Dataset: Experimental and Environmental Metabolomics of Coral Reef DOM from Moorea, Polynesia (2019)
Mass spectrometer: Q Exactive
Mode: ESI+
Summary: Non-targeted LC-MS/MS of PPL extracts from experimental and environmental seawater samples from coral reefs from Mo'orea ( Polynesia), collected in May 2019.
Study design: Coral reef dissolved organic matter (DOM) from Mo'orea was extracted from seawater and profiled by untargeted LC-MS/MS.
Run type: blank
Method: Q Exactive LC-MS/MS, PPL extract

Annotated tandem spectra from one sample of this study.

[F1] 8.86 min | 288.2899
80.9481	1
85.1014	2	C6H13+
88.0758	10
90.9766	5
95.0493	1
95.0854	1
106.0864	21
109.0656	1
116.0706	1
125.0596	1
165.0909	1
184.8895	1
220.9350	2
225.1133	1
253.1073	1
270.2787	1	C17H36NO+ loss of H2O
271.1188	2
288.2911	100	precursor
Result: Composition C17H38NO2+; not identified further.

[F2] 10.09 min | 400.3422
85.0286	100	C4H5O2+
144.1017	3
341.2695	5	C20H37O4+ loss of C3H9N
342.2721	2
400.3428	43	precursor
Result: [M+H]+ of CAR 16:0, C23H45NO4 (rule-based lipid annotation).

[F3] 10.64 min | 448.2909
81.0702	44	C6H9+
95.0856	55	C7H11+
97.1016	10	C7H13+
109.1012	33	C8H13+
121.1018	14	C9H13+
123.1171	23	C9H15+
133.1019	11	C10H13+
135.1177	15	C10H15+
137.1331	16	C10H17+
147.1177	12	C11H15+
149.1330	12	C11H17+
177.1278	10	C12H17O+
243.2105	25	C18H27+
261.2218	31
279.2329	35	C18H31O2+
293.2477	100	C19H33O2+
311.2582	26	C19H35O3+
339.2538	15	C20H35O4+
Result: Likely formula C22H38O8 ([M+NH4]+, ion C22H42NO8+).

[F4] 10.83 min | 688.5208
87.0442	6	C4H7O2+
89.0598	100	C4H9O2+
91.0573	2
131.0700	4
133.0860	78	C6H13O3+
177.1125	21	C8H17O4+
221.1387	4
283.1754	2
299.0612	3
301.0594	2
327.2033	2
503.3073	15	C22H47O12+
688.5210	2	precursor
Result: Likely formula C34H70O12 ([M+NH4]+, ion C34H74NO12+). Likely class: Organooxygen compounds.
Ranked candidates for C34H70O12 [M+NH4]+: CCCCCCCCCCCCOCCOCCOCCOCCOCCOCCOCCOCCOCCOCCOCCO 36% | CCCCCCCCCCC(C)OCCOCCOCCOCCOCCOCCOCCOCCOCCOCCOCCO (in silico) 4% | none of these 60%

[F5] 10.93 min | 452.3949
89.0600	61
95.0854	10	C7H11+
97.1011	8	C7H13+
133.0861	65
147.1454	6
177.1125	9
194.8810	9
239.1490	100	C10H23O6+
268.2512	7
291.0398	8
317.3122	11
317.3453	12
385.1776	7
403.7878	7
406.6792	8
407.3334	9
Result: Likely formula C24H50O6 ([M+NH4]+, ion C24H54NO6+).
Ranked candidates for C24H50O6 [M+NH4]+: CCCCCCCCCCCCCCOCCOCCOCCOCCOCCO 30% | CCCCCCCCCCCCC(C)OCCOCCOCCOCCOCCO (in silico) 6% | CCCCCCCCCCCC(CC)OCCOCCOCCOCCOCCO (in silico) 3% | none of these 61%

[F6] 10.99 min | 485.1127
91.8869	2
224.0651	4	C10H10F3NNa+
225.0616	4	C9H9F3N2Na+
226.0635	4
227.0396	2
228.0410	4
297.2145	2
301.0592	3
302.0605	5
304.0574	3
363.8710	3
467.3496	3
485.1132	100	precursor
Result: Composition C23H21F3N2NaO3S+; not identified further. Another ion of the same compound would help confirm this.

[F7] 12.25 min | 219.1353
82.9452	7
95.0603	6	C5H7N2+
98.0713	4
110.0716	11	C5H8N3+
112.0869	5	C5H10N3+
120.0556	4	C6H6N3+ loss of C4H9N3
122.0711	4	C6H8N3+ loss of C4H7N3
124.0871	4
135.0667	4
136.0870	14	C7H10N3+ loss of C3H5N3
137.0822	37	C6H9N4+ loss of C4H6N2
151.0974	4	C7H11N4+ loss of C3H4N2
161.0822	33	C8H9N4+ loss of C2H6N2
177.1147	4
178.1087	100	C8H12N5+ loss of C2H3N
179.0931	9
202.1088	27	C10H12N5+ loss of NH3
219.1354	44	precursor
Result: Composition C10H15N6+; not identified further.
